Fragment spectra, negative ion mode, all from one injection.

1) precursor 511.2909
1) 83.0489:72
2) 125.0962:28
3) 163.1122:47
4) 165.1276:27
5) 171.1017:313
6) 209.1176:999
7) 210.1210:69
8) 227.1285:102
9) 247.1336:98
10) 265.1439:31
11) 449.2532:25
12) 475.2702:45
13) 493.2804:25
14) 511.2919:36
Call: Likely formula C27H44O9 ([M-H]-, ion C27H43O9-). Energy setting: 27.5.
Peak assignments: 511.2919 C27H43O9- (precursor); 475.2702 C27H39O7-; 247.1336 C15H19O3-; 227.1285 C12H19O4-; 209.1176 C12H17O3-; 163.1122 C11H15O-

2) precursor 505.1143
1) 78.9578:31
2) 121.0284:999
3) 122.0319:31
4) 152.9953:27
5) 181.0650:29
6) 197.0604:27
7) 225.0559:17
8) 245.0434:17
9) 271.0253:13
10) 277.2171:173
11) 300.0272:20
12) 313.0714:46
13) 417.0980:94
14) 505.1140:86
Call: Unassigned. Energy setting: 27.5.

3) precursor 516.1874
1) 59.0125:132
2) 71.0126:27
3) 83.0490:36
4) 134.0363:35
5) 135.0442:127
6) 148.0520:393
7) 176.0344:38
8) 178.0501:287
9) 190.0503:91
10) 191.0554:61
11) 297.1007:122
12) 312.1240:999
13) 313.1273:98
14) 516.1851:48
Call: Likely formula C26H31NO10 ([M-H]-, ion C26H30NO10-). Energy setting: 27.5.
Peak assignments: 516.1851 C26H30NO10- (precursor); 312.1240 C18H18NO4-; 297.1007 C17H15NO4-•; 191.0554 C7H11O6-; 190.0503 C10H8NO3-

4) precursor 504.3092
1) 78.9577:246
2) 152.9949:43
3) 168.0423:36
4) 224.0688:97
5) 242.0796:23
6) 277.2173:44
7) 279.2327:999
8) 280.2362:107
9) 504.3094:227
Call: Likely formula C25H48NO7P ([M-H]-, ion C25H47NO7P-). Energy setting: 27.5.
Ranked candidates for C25H48NO7P [M-H]-: CCCCCC=CCC=CCCCCCCCC(=O)OCC(O)COP(=O)(O)OCCN(C)C (in silico) 13%; CCCCCC=CCC=CCCCCCCCC(=O)OC(CO)COP(=O)(O)OCCN(C)C 13%; not listed 74%
Peak assignments: 504.3094 C25H47NO7P- (precursor); 279.2327 C18H31O2-; 277.2173 C18H29O2-; 224.0688 C7H15NO5P-

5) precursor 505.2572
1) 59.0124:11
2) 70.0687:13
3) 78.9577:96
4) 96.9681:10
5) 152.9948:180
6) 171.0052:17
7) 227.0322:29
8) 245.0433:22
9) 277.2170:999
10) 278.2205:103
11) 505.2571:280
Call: lysophosphatidylglycerol; LPG 18:3; C24H43O9P; [M-H]-. Double-bond position and branching are not determined. Energy setting: 27.5.
Peak assignments: 505.2571 C24H42O9P- (precursor); 277.2170 C18H29O2-

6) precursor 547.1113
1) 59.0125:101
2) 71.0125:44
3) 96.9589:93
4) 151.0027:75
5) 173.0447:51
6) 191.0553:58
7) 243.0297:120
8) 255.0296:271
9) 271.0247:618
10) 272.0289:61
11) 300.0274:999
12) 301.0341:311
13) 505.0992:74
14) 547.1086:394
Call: Likely formula C25H24O14 ([M-H]-, ion C25H23O14-). Energy setting: 27.5.
Peak assignments: 547.1086 C25H23O14- (precursor); 505.0992 C23H21O13-; 300.0274 C15H8O7-•; 243.0297 C13H7O5-; 191.0553 C7H11O6-

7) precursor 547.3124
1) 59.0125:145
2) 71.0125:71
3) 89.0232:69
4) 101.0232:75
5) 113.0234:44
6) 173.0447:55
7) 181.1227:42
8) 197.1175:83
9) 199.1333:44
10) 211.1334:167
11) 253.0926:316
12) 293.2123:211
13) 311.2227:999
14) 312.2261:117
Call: Ion formula C27H47O11-; adduct and structure open. Energy setting: 27.5.
Peak assignments: 311.2227 C18H31O4-; 293.2123 C18H29O3-; 253.0926 C9H17O8-; 211.1334 C12H19O3-; 199.1333 C11H19O3-; 197.1175 C11H17O3-; 181.1227 C11H17O2-; 173.0447 C7H9O5-

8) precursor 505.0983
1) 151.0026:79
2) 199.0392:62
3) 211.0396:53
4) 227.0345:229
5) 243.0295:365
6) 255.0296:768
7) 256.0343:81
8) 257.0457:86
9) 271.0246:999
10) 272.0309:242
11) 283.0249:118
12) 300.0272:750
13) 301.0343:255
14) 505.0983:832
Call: C23H22O13, [M-H]-: Quercetin-3-O-glucosyl-6''-acetate or an isomer (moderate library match). O=c1c(OC2OC(COC(C)=O)C(O)C(O)C2O)c(-c2ccc(O)c(O)c2)oc2cc(O)cc(O)c12. Energy setting: 27.5.
Peak assignments: 505.0983 C23H21O13- (precursor); 300.0272 C15H8O7-•; 243.0295 C13H7O5-; 227.0345 C13H7O4-

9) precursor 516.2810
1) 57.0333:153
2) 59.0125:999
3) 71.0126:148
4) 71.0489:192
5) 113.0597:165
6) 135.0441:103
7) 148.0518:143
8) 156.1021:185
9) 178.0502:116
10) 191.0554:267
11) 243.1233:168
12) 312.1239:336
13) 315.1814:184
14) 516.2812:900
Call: Ion C24H37F3N5O4-; neutral C24H38F3N5O4, RDBE 7; structure open. Energy setting: 27.5.
Peak assignments: 516.2812 C24H37F3N5O4- (precursor); 315.1814 C15H22F3N4-; 312.1239 C13H17FN4O4-•; 191.0554 C6H6F3N4-; 178.0502 C9H8NO3-; 148.0518 C7H6N3O-

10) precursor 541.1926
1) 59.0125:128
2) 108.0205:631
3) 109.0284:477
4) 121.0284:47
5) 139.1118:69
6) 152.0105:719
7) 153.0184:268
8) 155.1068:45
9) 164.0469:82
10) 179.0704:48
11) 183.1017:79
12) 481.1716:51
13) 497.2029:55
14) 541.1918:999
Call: C25H24F3N8O3- fits the precursor and fragments; [M-H]- of C25H25F3N8O3. Structure not assigned. Energy setting: 27.5.
Peak assignments: 541.1918 C25H24F3N8O3- (precursor); 497.2029 C24H24F3N8O-; 481.1716 C23H20F3N8O-; 153.0184 C5H3N3O3-•; 109.0284 C4H3N3O-•; 108.0205 C4H2N3O-

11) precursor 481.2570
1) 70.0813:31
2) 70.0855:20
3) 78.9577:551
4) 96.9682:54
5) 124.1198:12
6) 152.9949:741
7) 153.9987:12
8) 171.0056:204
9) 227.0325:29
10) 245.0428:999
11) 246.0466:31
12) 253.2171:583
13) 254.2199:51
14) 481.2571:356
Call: Level 3: LPG 16:1 | C22H43O9P | [M-H]-. The chain is known only by its carbons and double bonds. Energy setting: 27.5.
Peak assignments: 481.2571 C22H42O9P- (precursor); 253.2171 C16H29O2-; 245.0428 C6H14O8P-

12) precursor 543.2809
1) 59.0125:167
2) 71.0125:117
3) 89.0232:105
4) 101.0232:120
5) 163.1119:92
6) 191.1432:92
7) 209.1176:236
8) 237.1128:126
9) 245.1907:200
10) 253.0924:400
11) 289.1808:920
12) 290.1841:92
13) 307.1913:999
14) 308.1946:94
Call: Ion formula C27H43O11-; adduct and structure open. Energy setting: 27.5.
Peak assignments: 307.1913 C18H27O4-; 289.1808 C18H25O3-; 253.0924 C9H17O8-; 245.1907 C17H25O-; 237.1128 C13H17O4-; 209.1176 C12H17O3-

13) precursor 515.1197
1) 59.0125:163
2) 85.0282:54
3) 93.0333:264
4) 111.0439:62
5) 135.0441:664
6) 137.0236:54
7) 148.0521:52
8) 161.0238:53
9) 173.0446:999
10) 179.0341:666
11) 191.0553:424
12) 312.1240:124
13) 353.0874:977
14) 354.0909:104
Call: [M-H]- of 3,4-di-O-caffeoylquinic acid (C25H24O12); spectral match. C(=CC(=O)OC1C(O)CC(O)(C(=O)O)CC1OC(=O)C=Cc1ccc(O)c(O)c1)c1ccc(O)c(O)c1 Stereochemistry is not determined. Energy setting: 27.5.
Peak assignments: 353.0874 C16H17O9-; 161.0238 C9H5O3-; 137.0236 C7H5O3-

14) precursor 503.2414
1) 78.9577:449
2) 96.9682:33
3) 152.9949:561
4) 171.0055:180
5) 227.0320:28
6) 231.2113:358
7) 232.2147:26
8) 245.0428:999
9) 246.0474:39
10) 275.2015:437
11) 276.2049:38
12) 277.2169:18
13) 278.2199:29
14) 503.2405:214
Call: [M-H]- of LPG 18:4, C24H41O9P (rule-based lipid annotation). Energy setting: 27.5.
Peak assignments: 503.2405 C24H40O9P- (precursor); 275.2015 C18H27O2-; 245.0428 C6H14O8P-; 231.2113 C17H27-

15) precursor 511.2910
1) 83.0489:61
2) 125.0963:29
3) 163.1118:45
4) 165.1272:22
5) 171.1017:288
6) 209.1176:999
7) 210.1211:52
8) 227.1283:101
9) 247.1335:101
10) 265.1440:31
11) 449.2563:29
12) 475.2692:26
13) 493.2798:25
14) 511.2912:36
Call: Likely formula C27H44O9 ([M-H]-, ion C27H43O9-). Energy setting: 27.5.
Peak assignments: 511.2912 C27H43O9- (precursor); 247.1335 C15H19O3-; 227.1283 C12H19O4-; 209.1176 C12H17O3-

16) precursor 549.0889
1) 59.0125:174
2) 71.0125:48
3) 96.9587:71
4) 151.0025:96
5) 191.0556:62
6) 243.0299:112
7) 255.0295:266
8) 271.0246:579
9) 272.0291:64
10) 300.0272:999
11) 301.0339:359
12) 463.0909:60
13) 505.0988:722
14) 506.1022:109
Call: Likely formula C24H22O15 ([M-H]-, ion C24H21O15-). Energy setting: 27.5.
Ranked candidates for C24H22O15 [M-H]-: Quercetin 3-O-malonylglucoside, O=C(O)CC(=O)OCC1OC(Oc2c(-c3ccc(O)c(O)c3)oc3cc(O)cc(O)c3c2=O)C(O)C(O)C1O 30%; O=C(O)CC(=O)OC1C(Oc2c(-c3ccc(O)c(O)c3)oc3cc(O)cc(O)c3c2=O)OC(CO)C(O)C1O 8%; O=C(O)CC(=O)OC1C(O)C(CO)OC(Oc2c(-c3ccc(O)c(O)c3)oc3cc(O)cc(O)c3c2=O)C1O 6%; not listed 56%
Peak assignments: 505.0988 C23H21O13-; 300.0272 C15H8O7-•; 243.0299 C13H7O5-; 191.0556 C7H11O6-

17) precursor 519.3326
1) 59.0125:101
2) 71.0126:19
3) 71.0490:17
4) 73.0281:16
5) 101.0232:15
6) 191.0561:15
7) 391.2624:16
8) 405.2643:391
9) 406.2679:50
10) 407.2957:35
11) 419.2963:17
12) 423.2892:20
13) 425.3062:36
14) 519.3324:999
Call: Ion formula C30H47O7-; adduct and structure open. Energy setting: 27.5.
Peak assignments: 519.3324 C30H47O7- (precursor); 425.3062 C28H41O3-; 419.2963 C29H39O2-; 407.2957 C28H39O2-; 405.2643 C24H37O5-

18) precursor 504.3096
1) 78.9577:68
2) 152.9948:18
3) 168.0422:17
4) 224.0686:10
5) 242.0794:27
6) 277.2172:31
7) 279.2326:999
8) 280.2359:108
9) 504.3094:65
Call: Likely formula C25H48NO7P ([M-H]-, ion C25H47NO7P-). Class: Glycerophospholipids. Energy setting: 27.5.
Ranked candidates for C25H48NO7P [M-H]-: CCCCCC=CCC=CCCCCCCCC(=O)OCC(O)COP(=O)(O)OCCN(C)C (in silico) 13%; CCCCCC=CCC=CCCCCCCCC(=O)OC(CO)COP(=O)(O)OCCN(C)C 13%; not listed 74%
Peak assignments: 504.3094 C25H47NO7P- (precursor); 279.2326 C18H31O2-

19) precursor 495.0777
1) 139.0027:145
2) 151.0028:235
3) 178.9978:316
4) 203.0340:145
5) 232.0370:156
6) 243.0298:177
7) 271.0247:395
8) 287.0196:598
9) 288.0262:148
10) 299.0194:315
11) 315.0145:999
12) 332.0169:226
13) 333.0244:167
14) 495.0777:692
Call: Likely formula C21H20O14 ([M-H]-, ion C21H19O14-). Energy setting: 27.5.
Peak assignments: 495.0777 C21H19O14- (precursor); 332.0169 C15H8O9-•; 243.0298 C13H7O5-; 232.0370 C12H8O5-•

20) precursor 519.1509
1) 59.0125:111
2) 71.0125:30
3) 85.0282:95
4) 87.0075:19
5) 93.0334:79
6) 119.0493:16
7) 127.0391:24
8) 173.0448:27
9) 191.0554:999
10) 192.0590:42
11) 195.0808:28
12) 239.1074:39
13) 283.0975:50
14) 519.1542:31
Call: Likely formula C25H28O12 ([M-H]-, ion C25H27O12-). Energy setting: 27.5.
Peak assignments: 519.1542 C25H27O12- (precursor); 283.0975 C17H15O4-; 191.0554 C7H11O6-

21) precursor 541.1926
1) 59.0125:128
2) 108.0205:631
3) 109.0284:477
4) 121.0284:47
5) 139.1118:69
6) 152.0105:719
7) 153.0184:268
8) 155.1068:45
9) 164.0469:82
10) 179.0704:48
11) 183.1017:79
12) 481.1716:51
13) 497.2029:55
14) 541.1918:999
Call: Formula C25H25F3N8O3 ([M-H]-), rings plus double bonds: 16. No structure assigned. Energy setting: 27.5.
Peak assignments: 541.1918 C25H24F3N8O3- (precursor); 497.2029 C24H24F3N8O-; 481.1716 C23H20F3N8O-; 153.0184 C5H3N3O3-•; 109.0284 C4H3N3O-•; 108.0205 C4H2N3O-

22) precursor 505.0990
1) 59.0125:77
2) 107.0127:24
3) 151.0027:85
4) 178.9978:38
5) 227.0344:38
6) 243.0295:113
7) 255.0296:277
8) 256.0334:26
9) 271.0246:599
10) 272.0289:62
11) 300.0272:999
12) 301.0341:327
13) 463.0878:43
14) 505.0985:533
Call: Level 2: Quercetin-3-O-glucosyl-6''-acetate | C23H22O13 | [M-H]- | CC(=O)OCC1OC(Oc2c(-c3ccc(O)c(O)c3)oc3cc(O)cc(O)c3c2=O)C(O)C(O)C1O Stereochemistry is not determined. Energy setting: 27.5.
Peak assignments: 505.0985 C23H21O13- (precursor); 300.0272 C15H8O7-•; 243.0295 C13H7O5-; 227.0344 C13H7O4-

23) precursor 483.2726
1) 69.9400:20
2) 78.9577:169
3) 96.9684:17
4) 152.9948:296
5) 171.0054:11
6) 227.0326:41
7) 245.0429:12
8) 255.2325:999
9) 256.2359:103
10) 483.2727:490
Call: LPG 16:0, C22H45O9P, [M-H]-; lysophosphatidylglycerol by its class-specific fragments. Energy setting: 27.5.
Peak assignments: 483.2727 C22H44O9P- (precursor); 255.2325 C16H31O2-; 227.0326 C6H12O7P-

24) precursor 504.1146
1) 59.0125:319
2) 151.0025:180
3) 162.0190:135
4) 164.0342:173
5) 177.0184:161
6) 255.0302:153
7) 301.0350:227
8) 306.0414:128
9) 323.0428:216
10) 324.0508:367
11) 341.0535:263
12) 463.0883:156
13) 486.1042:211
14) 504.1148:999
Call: Likely formula C23H23NO12 ([M-H]-, ion C23H22NO12-). Energy setting: 27.5.
Peak assignments: 504.1148 C23H22NO12- (precursor); 486.1042 C23H20NO11-; 463.0883 C21H19O12-; 341.0535 C17H11NO7-•; 324.0508 C17H10NO6-; 301.0350 C15H9O7-

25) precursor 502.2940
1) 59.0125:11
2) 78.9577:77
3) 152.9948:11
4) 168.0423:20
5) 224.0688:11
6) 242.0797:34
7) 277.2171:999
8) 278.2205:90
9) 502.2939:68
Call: Likely formula C25H46NO7P ([M-H]-, ion C25H45NO7P-). Class: Glycerophospholipids. Energy setting: 27.5.
Ranked candidates for C25H46NO7P [M-H]-: CCC=CCC=CCC=CCCCCCCCC(=O)OCC(O)COP(=O)(O)OCCN(C)C 43%; not listed 57%
Peak assignments: 502.2939 C25H45NO7P- (precursor); 277.2171 C18H29O2-

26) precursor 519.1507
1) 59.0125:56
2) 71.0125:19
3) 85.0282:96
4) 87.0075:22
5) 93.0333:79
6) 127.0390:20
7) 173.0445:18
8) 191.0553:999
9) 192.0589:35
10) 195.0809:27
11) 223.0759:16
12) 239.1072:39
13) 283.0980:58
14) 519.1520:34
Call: Not annotated. Energy setting: 27.5.

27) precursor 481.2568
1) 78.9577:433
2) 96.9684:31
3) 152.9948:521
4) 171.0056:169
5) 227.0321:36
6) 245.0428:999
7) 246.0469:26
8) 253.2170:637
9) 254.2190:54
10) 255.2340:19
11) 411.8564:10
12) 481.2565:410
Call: Level 3: LPG 16:1 | C22H43O9P | [M-H]-. Double-bond position and branching are not determined. Energy setting: 27.5.
Peak assignments: 481.2565 C22H42O9P- (precursor); 253.2170 C16H29O2-; 245.0428 C6H14O8P-; 171.0056 C3H8O6P-

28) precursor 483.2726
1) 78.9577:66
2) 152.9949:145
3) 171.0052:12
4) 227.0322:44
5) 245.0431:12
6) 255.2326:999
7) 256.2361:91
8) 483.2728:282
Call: Fragments are those of a lysophosphatidylglycerol. Mass fits LPG 16:0, C22H45O9P, as [M-H]-. Energy setting: 27.5.
Peak assignments: 483.2728 C22H44O9P- (precursor); 255.2326 C16H31O2-; 227.0322 C6H12O7P-

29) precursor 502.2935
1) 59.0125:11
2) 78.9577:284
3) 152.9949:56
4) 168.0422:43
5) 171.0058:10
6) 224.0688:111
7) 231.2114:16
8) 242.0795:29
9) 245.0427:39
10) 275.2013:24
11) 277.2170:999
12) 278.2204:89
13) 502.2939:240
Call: Likely formula C25H46NO7P ([M-H]-, ion C25H45NO7P-). Energy setting: 27.5.
Ranked candidates for C25H46NO7P [M-H]-: CCC=CCC=CCC=CCCCCCCCC(=O)OCC(O)COP(=O)(O)OCCN(C)C 43%; not listed 57%
Peak assignments: 502.2939 C25H45NO7P- (precursor); 277.2170 C18H29O2-; 224.0688 C7H15NO5P-

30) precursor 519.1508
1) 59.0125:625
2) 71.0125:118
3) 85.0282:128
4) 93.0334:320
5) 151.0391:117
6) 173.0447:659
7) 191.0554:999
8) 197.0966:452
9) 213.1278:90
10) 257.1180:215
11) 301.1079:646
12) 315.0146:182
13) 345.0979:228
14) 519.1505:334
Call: Likely formula C25H28O12 ([M-H]-, ion C25H27O12-). Class: Organooxygen compounds. Energy setting: 27.5.
Peak assignments: 519.1505 C25H27O12- (precursor); 345.0979 C18H17O7-; 301.1079 C17H17O5-; 257.1180 C16H17O3-; 213.1278 C15H17O-; 197.0966 C14H13O-; 191.0554 C7H11O6-

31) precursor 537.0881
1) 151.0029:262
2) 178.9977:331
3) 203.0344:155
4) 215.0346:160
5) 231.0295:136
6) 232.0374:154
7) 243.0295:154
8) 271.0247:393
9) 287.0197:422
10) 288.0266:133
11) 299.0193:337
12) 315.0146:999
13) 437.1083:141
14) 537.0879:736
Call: Likely formula C23H22O15 ([M-H]-, ion C23H21O15-). Energy setting: 27.5.
Peak assignments: 537.0879 C23H21O15- (precursor); 437.1083 C20H21O11-; 243.0295 C13H7O5-; 232.0374 C12H8O5-•; 231.0295 C12H7O5-; 215.0346 C12H7O4-; 203.0344 C11H7O4-

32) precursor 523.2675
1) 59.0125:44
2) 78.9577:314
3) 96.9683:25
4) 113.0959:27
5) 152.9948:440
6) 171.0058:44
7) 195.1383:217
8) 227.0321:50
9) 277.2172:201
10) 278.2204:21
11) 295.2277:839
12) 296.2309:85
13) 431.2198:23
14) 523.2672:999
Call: Likely formula C24H45O10P ([M-H]-, ion C24H44O10P-). Class: Glycerophospholipids. Energy setting: 27.5.
Peak assignments: 523.2672 C24H44O10P- (precursor); 295.2277 C18H31O3-; 277.2172 C18H29O2-; 227.0321 C6H12O7P-; 195.1383 C12H19O2-; 171.0058 C3H8O6P-

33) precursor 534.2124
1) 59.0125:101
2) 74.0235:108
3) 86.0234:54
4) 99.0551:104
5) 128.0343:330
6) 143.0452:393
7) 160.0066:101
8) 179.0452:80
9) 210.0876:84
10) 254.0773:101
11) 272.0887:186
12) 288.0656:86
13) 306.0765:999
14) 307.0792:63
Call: Likely formula C22H37N3O10S ([M-H]-, ion C22H36N3O10S-). Class: Carboxylic acids and derivatives. Energy setting: 27.5.
Peak assignments: 306.0765 C10H16N3O6S-; 288.0656 C10H14N3O5S-; 272.0887 C10H14N3O6-; 254.0773 C16H14OS-•; 160.0066 C5H6NO3S-

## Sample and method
Study organism: Vachellia farnesiana
Instrument: Q Exactive
Data set: Reference metabolome of Vachellia farnesiana, several tissues, redundant spectra removed
